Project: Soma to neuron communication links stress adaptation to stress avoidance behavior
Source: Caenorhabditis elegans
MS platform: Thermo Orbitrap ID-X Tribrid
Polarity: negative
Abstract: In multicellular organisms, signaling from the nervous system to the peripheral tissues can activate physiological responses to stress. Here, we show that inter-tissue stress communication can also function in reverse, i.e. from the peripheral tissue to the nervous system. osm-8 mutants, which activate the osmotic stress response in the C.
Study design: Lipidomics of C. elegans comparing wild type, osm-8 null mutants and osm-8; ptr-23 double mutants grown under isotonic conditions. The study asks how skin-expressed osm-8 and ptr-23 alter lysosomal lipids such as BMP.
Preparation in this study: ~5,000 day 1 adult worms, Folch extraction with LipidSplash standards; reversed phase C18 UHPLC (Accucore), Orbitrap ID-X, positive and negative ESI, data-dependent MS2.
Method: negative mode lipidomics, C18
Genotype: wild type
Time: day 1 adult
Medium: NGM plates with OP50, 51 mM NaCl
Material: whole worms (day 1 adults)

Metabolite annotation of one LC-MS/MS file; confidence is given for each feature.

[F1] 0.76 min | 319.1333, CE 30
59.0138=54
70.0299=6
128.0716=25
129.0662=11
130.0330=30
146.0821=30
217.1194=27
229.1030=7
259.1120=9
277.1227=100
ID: C13H23N2O5S-; most likely C13H24N2O5S as [M-H]-. No structure assigned.
Annotated peaks: 59.0138 C2H3O2-; 70.0299 C3H4NO-; 128.0716 C6H10NO2-; 129.0662 C5H9N2O2-; 130.0330 C5H8NOS-; 146.0821 C6H12NO3-; 217.1194 C9H17N2O4-; 259.1120 C11H19N2O3S-; 277.1227 C11H21N2O4S-
Chance of each structure for C13H24N2O5S [M-H]-: CC(=O)OC(C(=O)NCCC(=O)NCCS)C(C)(C)CO (in silico) (9%); CC(=O)OCC(C)(C)C(O)C(=O)NCCC(=O)NCCS (4%); other (87%)

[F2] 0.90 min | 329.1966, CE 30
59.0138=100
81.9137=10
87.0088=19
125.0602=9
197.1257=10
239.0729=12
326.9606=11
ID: Composition C17H29O6-; not identified further.
Annotated peaks: 59.0138 C2H3O2-; 87.0088 C3H3O3-; 125.0602 C7H9O2-

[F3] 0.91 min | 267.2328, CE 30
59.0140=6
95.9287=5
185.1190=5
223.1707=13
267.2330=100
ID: Composition C17H31O2-; not identified further.
Annotated peaks: 59.0140 C2H3O2-; 223.1707 C14H23O2-; 267.2330 C17H31O2- (precursor)

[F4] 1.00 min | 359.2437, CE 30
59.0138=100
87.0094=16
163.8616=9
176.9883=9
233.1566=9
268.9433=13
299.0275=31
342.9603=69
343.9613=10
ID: Composition C19H35O6-; not identified further. This ion alone may not settle the call.
Annotated peaks: 59.0138 C2H3O2-; 87.0094 C3H3O3-

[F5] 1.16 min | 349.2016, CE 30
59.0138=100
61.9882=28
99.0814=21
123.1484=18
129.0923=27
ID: Composition C20H29O5-; not identified further.
Annotated peaks: 59.0138 C2H3O2-; 99.0814 C6H11O-; 129.0923 C7H13O2-

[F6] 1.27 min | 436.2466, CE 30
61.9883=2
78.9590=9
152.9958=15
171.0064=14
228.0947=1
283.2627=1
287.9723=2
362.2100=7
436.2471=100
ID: Tentative composition C20H39NO7P-.
Annotated peaks: 78.9590 O3P-; 152.9958 C3H6O5P-; 171.0064 C3H8O6P-; 362.2100 C17H33NO5P-; 436.2471 C20H39NO7P- (precursor)

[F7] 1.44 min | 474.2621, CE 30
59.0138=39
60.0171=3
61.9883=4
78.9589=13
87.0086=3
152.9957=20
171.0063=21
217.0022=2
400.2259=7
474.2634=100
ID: Tentative composition C23H41NO7P-.
Annotated peaks: 59.0138 C2H3O2-; 78.9589 O3P-; 87.0086 C3H3O3-; 152.9957 C3H6O5P-; 171.0063 C3H8O6P-; 400.2259 C20H35NO5P-; 474.2634 C23H41NO7P- (precursor)

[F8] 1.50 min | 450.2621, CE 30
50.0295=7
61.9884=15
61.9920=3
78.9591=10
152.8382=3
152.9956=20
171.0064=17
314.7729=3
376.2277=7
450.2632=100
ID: Tentative composition C21H41NO7P-.
Annotated peaks: 78.9591 O3P-; 152.9956 C3H6O5P-; 171.0064 C3H8O6P-; 450.2632 C21H41NO7P- (precursor)

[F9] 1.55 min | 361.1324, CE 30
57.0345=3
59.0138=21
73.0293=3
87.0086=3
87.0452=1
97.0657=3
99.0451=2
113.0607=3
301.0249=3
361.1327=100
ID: Level 4: C16H25O7S-.
Annotated peaks: 57.0345 C3H5O-; 59.0138 C2H3O2-; 73.0293 C3H5O2-; 87.0086 C3H3O3-; 87.0452 C4H7O2-; 97.0657 C6H9O-; 99.0451 C5H7O2-; 113.0607 C6H9O2-; 361.1327 C16H25O7S- (precursor)

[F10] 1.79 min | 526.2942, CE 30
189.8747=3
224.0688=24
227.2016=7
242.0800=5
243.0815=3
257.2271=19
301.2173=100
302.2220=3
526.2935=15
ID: Composition C27H45NO7P-; not identified further.
Annotated peaks: 224.0688 C7H15NO5P-; 227.2016 C14H27O2-; 242.0800 C7H17NO6P-; 257.2271 C19H29-; 301.2173 C20H29O2-; 526.2935 C27H45NO7P- (precursor)

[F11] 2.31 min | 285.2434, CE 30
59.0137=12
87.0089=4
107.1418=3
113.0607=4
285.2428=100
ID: Composition C17H33O3-; not identified further.
Annotated peaks: 59.0137 C2H3O2-; 87.0089 C3H3O3-; 113.0607 C6H9O2-; 285.2428 C17H33O3- (precursor)

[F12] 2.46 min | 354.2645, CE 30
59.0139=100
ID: Composition C20H36NO4-; not identified further.
Annotated peaks: 59.0139 C2H3O2-

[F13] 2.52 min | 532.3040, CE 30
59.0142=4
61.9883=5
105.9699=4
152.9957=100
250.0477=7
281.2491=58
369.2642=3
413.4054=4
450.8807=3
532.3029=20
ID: Tentative composition C26H47NO8P-. Likely class: Glycerophospholipids.
Annotated peaks: 59.0142 C2H3O2-; 152.9957 C3H6O5P-; 250.0477 C8H13NO6P-; 281.2491 C18H33O2-; 532.3029 C26H47NO8P- (precursor)

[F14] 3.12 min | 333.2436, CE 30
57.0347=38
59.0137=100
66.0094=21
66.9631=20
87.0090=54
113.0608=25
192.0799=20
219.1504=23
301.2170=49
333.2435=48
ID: Composition C21H33O3-; not identified further.
Annotated peaks: 57.0347 C3H5O-; 59.0137 C2H3O2-; 87.0090 C3H3O3-; 113.0608 C6H9O2-; 192.0799 C11H12O3-•; 301.2170 C20H29O2-; 333.2435 C21H33O3- (precursor)

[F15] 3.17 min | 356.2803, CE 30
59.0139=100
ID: Composition C20H38NO4-; not identified further.
Annotated peaks: 59.0139 C2H3O2-

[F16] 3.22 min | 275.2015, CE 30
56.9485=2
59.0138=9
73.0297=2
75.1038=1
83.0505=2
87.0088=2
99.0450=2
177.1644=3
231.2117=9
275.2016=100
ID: Composition C18H27O2-; not identified further. Likely class: Fatty Acyls.
Annotated peaks: 59.0138 C2H3O2-; 73.0297 C3H5O2-; 83.0505 C5H7O-; 99.0450 C5H7O2-; 177.1644 C13H21-; 231.2117 C17H27-; 275.2016 C18H27O2- (precursor)

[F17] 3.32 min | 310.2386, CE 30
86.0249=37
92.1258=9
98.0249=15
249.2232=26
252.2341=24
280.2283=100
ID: C18H32NO3-; most likely C18H33NO3 as [M-H]-. No structure assigned.
Annotated peaks: 86.0249 C3H4NO2-; 98.0249 C4H4NO2-; 249.2232 C17H29O-; 252.2341 C16H30NO-; 280.2283 C17H30NO2-
Chance of each structure for C18H33NO3 [M-H]-: CCCCCCCCCCCCC=CC1OC(=O)NC1CO (in silico) (8%); C14-homoserine lactone, CCCCCCCCCCCCCC(=O)NC1CCOC1=O (4%); other (88%)

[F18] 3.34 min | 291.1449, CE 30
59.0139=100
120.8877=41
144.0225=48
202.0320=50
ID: Composition C13H23O7-; not identified further. This ion alone may not settle the call.
Annotated peaks: 59.0139 C2H3O2-

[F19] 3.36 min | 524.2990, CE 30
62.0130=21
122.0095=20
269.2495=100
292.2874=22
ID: Composition C24H47NO9P-; not identified further. Likely class: Glycerophospholipids. This ion alone may not settle the call.
Annotated peaks: 122.0095 C2H4NO5-; 269.2495 C17H33O2-

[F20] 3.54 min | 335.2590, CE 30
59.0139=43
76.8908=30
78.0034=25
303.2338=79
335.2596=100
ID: Composition C21H35O3-; not identified further.
Annotated peaks: 59.0139 C2H3O2-; 303.2338 C20H31O2-; 335.2596 C21H35O3- (precursor)

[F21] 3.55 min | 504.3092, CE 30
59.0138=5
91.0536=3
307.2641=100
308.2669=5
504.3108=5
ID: C25H47NO7P-; most likely C25H48NO7P as [M-H]-. No structure assigned.
Annotated peaks: 59.0138 C2H3O2-; 307.2641 C20H35O2-; 504.3108 C25H47NO7P- (precursor)

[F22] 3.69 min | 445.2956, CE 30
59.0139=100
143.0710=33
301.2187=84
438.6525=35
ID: Composition C27H41O5-; not identified further.
Annotated peaks: 59.0139 C2H3O2-; 143.0710 C7H11O3-

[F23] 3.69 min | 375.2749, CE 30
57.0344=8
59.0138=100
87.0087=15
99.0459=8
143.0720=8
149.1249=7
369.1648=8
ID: Composition C20H39O6-; not identified further.
Annotated peaks: 57.0344 C3H5O-; 59.0138 C2H3O2-; 87.0087 C3H3O3-; 99.0459 C5H7O2-; 143.0720 C7H11O3-

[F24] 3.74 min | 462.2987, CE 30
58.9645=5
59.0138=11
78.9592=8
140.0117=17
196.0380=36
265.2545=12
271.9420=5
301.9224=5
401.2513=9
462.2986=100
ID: Composition C23H45NO6P-; not identified further.
Annotated peaks: 59.0138 C2H3O2-; 78.9592 O3P-; 140.0117 C2H7NO4P-; 196.0380 C5H11NO5P-; 265.2545 C18H33O-; 462.2986 C23H45NO6P- (precursor)

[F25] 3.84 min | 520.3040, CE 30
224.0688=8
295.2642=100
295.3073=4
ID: Tentative composition C25H47NO8P-. This ion alone may not settle the call.
Annotated peaks: 224.0688 C7H15NO5P-; 295.2642 C19H35O2-

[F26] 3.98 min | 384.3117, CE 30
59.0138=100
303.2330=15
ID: Tentative composition C22H42NO4-.
Annotated peaks: 59.0138 C2H3O2-; 303.2330 C20H31O2-

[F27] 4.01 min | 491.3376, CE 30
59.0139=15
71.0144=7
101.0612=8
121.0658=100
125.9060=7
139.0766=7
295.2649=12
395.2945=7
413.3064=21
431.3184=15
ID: Tentative composition C29H47O6-.
Annotated peaks: 59.0139 C2H3O2-; 71.0144 C3H3O2-; 101.0612 C5H9O2-; 121.0658 C8H9O-; 139.0766 C8H11O2-; 295.2649 C19H35O2-; 395.2945 C27H39O2-; 413.3064 C27H41O3-

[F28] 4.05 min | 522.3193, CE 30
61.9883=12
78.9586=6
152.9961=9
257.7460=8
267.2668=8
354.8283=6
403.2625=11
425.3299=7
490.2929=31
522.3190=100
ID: Tentative composition C25H49NO8P-.
Annotated peaks: 78.9586 O3P-; 152.9961 C3H6O5P-; 403.2625 C21H40O5P-; 490.2929 C24H45NO7P-; 522.3190 C25H49NO8P- (precursor)

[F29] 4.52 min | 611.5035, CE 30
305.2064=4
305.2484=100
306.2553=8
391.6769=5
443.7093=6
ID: Composition C40H67O4-; not identified further.
Annotated peaks: 305.2484 C20H33O2-

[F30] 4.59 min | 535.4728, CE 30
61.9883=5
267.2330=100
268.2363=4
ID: Composition C34H63O4-; not identified further.
Annotated peaks: 267.2330 C17H31O2-

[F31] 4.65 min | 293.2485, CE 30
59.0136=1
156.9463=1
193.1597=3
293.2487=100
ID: Composition C19H33O2-; not identified further.
Annotated peaks: 59.0136 C2H3O2-; 193.1597 C13H21O-; 293.2487 C19H33O2- (precursor)

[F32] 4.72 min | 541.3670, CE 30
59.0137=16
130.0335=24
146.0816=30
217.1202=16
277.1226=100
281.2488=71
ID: C29H53N2O5S-; most likely C29H54N2O5S as [M-H]-. No structure assigned.
Annotated peaks: 59.0137 C2H3O2-; 130.0335 C5H8NOS-; 146.0816 C6H12NO3-; 217.1202 C9H17N2O4-; 281.2488 C18H33O2-

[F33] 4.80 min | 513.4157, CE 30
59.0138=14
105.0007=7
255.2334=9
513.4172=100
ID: Composition C30H57O6-; not identified further.
Annotated peaks: 59.0138 C2H3O2-; 255.2334 C16H31O2-; 513.4172 C30H57O6- (precursor)

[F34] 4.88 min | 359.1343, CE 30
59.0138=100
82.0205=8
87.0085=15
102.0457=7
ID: Composition C16H23O9-; not identified further.
Annotated peaks: 59.0138 C2H3O2-; 87.0085 C3H3O3-

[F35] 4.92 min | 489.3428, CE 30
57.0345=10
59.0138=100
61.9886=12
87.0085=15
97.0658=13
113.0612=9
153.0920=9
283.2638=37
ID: Tentative composition C26H49O8-. This ion alone may not settle the call.
Annotated peaks: 57.0345 C3H5O-; 59.0138 C2H3O2-; 87.0085 C3H3O3-; 97.0658 C6H9O-; 113.0612 C6H9O2-; 153.0920 C9H13O2-; 283.2638 C18H35O2-

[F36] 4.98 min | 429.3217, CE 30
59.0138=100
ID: Tentative composition C24H45O6-.
Annotated peaks: 59.0138 C2H3O2-
Chance of each structure for C24H46O6 [M-H]-: Sorbitan stearate, CCCCCCCCCCCCCCCCCC(=O)OCC(O)C1OCC(O)C1O (15%); other (85%)

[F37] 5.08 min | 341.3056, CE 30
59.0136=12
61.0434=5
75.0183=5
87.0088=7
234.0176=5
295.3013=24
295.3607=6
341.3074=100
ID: Composition C21H41O3-; not identified further.
Annotated peaks: 59.0136 C2H3O2-; 87.0088 C3H3O3-; 295.3013 C20H39O-; 341.3074 C21H41O3- (precursor)

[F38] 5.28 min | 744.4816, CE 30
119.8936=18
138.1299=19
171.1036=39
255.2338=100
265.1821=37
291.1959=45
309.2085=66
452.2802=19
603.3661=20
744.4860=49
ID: C39H71NO10P-; most likely C39H72NO10P as [M-H]-. No structure assigned.
Annotated peaks: 171.1036 C9H15O3-; 255.2338 C16H31O2-; 291.1959 C18H27O3-; 603.3661 C31H56O9P-; 744.4860 C39H71NO10P- (precursor)
